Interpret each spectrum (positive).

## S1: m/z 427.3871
(95.083,8)
(107.084,6) = C8H11+
(121.101,9) = C9H13+
(123.115,6) = C9H15+
(135.114,11) = C5H15N2O2+
(137.131,8) = C10H17+
(149.129,20) = C6H17N2O2+
(161.128,12) = C7H17N2O2+
(163.149,19) = C12H19+
(179.144,14) = C12H19O+
(189.161,13) = C9H21N2O2+
(191.179,19) = C14H23+
(201.161,7) = C10H21N2O2+
(203.178,13) = C15H23+
(205.195,20) = C15H25+
(207.171,8) = C9H23N2O3+
(217.194,12) = C16H25+
(219.209,48) = C16H27+
(220.212,7)
(261.247,6)
(409.379,36) = C25H49N2O2+ loss of H2O
(427.393,100) = C25H51N2O3+ (precursor)
Call: Ion C25H51N2O3+; neutral C25H50N2O3, RDBE 2; structure open. Retention 471 s.

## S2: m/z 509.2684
(385.288,24) = C20H42NaO5+
(386.296,4)
(429.316,100) = C22H46NaO6+ loss of SO3
(430.321,29)
Call: Ion C22H46NaO9S+, likely [M+Na]+ of C22H46O9S; structure open. Class: Organic sulfuric acids and derivatives. Retention 349 s.
Candidates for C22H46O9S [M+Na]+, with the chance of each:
  C12-alkyl-5-ethoxy-sulfate, CCCCCCCCCCCCOCCOCCOCCOCCOCCOS(=O)(=O)O (43%)
  not listed (57%)

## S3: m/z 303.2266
(109.099,8)
(121.098,3) = C4H13N2O2+
(123.117,13) = C9H15+
(135.116,3) = C10H15+
(136.111,3) = C9H14N+
(137.131,4) = C10H17+
(149.129,13) = C6H17N2O2+
(159.114,5) = C7H15N2O2+
(173.130,5) = C8H17N2O2+
(179.103,5) = C6H15N2O4+
(193.120,12)
(195.143,3)
(201.162,16) = C10H21N2O2+
(247.172,3)
(255.208,4) = C14H27N2O2+ loss of CH4O2
(257.223,29) = C14H29N2O2+ loss of CH2O2
(257.254,6)
(258.227,7)
(267.211,2)
(285.218,18) = C15H29N2O3+ loss of H2O
(301.214,9)
(303.230,100) = C15H31N2O4+ (precursor)
Call: Ion C15H31N2O4+; neutral C15H30N2O4, RDBE 2; structure open. Retention 318 s.

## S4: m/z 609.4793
(259.240,100) = C19H31+
(260.243,22)
(287.234,6) = C20H31O+
(305.246,38) = C20H33O2+
(306.248,9)
Call: Composition C40H65O4+; not identified further. Retention 447 s.
Candidates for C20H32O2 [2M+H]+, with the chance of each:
  8(14)-Abietenic acid, CC(C)C1C=C2CCC3C(C)(C(=O)O)CCCC3(C)C2CC1 (30%)
  Dihydroisopimaric acid, CCC1(C)CCC2C(=CCC3C(C)(C(=O)O)CCCC23C)C1 (11%)
  CC(C)C1CCC2(C)C(CCC3C4(C)CCCC32OC4=O)C1 (7%)
  not listed (52%)

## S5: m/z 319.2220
(111.113,2)
(123.112,1)
(135.114,1) = C5H15N2O2+
(145.096,1) = C6H13N2O2+
(149.093,9) = C5H13N2O3+
(154.133,1)
(157.099,3) = C7H13N2O2+
(162.137,1)
(163.111,1) = C11H15O+
(191.141,1)
(199.142,2) = C10H19N2O2+
(245.227,1)
(255.208,2) = C14H27N2O2+ loss of CH2O2 + H2O
(271.203,2) = C14H27N2O3+ loss of CH4O2
(273.218,27) = C14H29N2O3+ loss of CH2O2
(274.224,6)
(285.182,1) = C14H25N2O4+ loss of CH6O
(291.225,3) = C14H31N2O4+ loss of CO
(301.213,2) = C15H29N2O4+ loss of H2O
(317.205,4)
(319.226,100) = C15H31N2O5+ (precursor)
Call: Tentative composition C15H31N2O5+. Retention 316 s.

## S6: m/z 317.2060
(123.116,6) = C9H15+
(133.104,4)
(137.095,4) = C9H13O+
(139.109,5)
(149.096,5) = C10H13O+
(155.085,5) = C12H11+
(171.113,4) = C8H15N2O2+
(175.110,4) = C12H15O+
(197.128,8) = C10H17N2O2+
(211.146,8) = C11H19N2O2+
(215.141,4) = C10H19N2O3+
(243.201,8)
(253.193,29) = C14H25N2O2+ loss of CH2O2 + H2O
(254.196,7)
(255.213,8)
(271.169,4)
(271.203,37) = C14H27N2O3+ loss of CH2O2
(272.207,5)
(289.215,4) = C14H29N2O4+ loss of CO
(299.196,17) = C15H27N2O4+ loss of H2O
(300.200,6)
(317.210,100) = C15H29N2O5+ (precursor)
Call: The ion is best explained as C15H29N2O5+. Retention 270 s.

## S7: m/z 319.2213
(109.099,20) = C8H13+
(135.116,9) = C10H15+
(143.080,9) = C6H11N2O2+
(151.110,9)
(163.110,14) = C11H15O+
(191.140,8) = C8H19N2O3+
(193.121,9) = C12H17O2+
(199.145,16) = C10H19N2O2+
(202.163,12)
(212.236,42) = C14H30N+
(213.163,9)
(243.197,12) = C14H27O3+ loss of CH4N2O2
(245.222,8) = C13H29N2O2+ loss of C2H2O3
(255.207,33) = C14H27N2O2+ loss of CH2O2 + H2O
(257.222,10) = C14H29N2O2+ loss of CH2O3
(273.219,57) = C14H29N2O3+ loss of CH2O2
(274.223,11)
(289.220,16)
(290.217,20)
(301.213,81) = C15H29N2O4+ loss of H2O
(317.206,8)
(319.224,100) = C15H31N2O5+ (precursor)
Call: Precursor ion composition C15H31N2O5+; no structure assigned. Retention 287 s.

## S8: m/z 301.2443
(226.216,100) = C14H28NO+ loss of C2H5NO2
(227.217,15)
(284.223,10) = C16H30NO3+ loss of NH3
(285.223,5)
(301.246,43) = C16H33N2O3+ (precursor)
Call: Ion C16H33N2O3+, likely [M+H]+ of C16H32N2O3; structure open. Class: Carboxylic acids and derivatives. Retention 273 s.
Candidates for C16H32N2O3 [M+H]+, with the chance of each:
  2-[2-(dodecanoylamino)ethylamino]acetic acid, CCCCCCCCCCCC(=O)NCCNCC(=O)O (15%)
  not listed (85%)

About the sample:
Organism or sample type: Homo sapiens
MS platform: maXis
Preparation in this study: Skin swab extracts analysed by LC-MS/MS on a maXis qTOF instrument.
Material: skin swab extract
Dataset: skin swabs
Keywords: skin swabs, lesions
MassIVE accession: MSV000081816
